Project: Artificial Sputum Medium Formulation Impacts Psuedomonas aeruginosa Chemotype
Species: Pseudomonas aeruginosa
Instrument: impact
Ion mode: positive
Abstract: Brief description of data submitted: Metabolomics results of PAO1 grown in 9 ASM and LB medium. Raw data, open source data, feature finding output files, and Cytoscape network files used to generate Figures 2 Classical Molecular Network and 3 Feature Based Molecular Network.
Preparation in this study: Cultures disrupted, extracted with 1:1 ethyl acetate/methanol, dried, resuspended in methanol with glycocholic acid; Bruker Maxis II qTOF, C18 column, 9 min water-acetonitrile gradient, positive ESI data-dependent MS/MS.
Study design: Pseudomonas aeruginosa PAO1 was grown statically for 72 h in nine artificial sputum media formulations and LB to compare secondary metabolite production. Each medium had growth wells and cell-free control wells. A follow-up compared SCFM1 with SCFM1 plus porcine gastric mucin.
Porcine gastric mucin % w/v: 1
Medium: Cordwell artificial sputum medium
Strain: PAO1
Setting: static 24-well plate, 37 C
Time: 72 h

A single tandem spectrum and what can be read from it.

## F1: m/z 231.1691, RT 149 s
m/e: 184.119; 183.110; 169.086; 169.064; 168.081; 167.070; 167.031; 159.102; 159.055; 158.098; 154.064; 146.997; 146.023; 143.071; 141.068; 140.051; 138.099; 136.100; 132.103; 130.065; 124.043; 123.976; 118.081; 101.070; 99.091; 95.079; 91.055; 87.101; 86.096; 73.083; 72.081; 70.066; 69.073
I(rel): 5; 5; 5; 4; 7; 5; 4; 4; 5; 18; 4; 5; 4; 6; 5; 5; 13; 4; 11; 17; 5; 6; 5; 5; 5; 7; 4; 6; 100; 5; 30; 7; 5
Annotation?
Likely formula C11H22N2O3 ([M+H]+, ion C11H23N2O3+). Confidence 0.97.
Chance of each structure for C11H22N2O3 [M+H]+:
  Leucylvaline, CC(C)CC(N)C(=O)NC(C(=O)O)C(C)C 37%
  Valylleucine, CC(C)CC(NC(=O)C(N)C(C)C)C(=O)O 5%
  other 58%
Peak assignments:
  m/z 70.066 C4H8N+
  m/z 72.081 C4H10N+
  m/z 86.096 C5H12N+
  m/z 91.055 C7H7+
  m/z 99.091 C5H11N2+
  m/z 101.070 C4H9N2O+
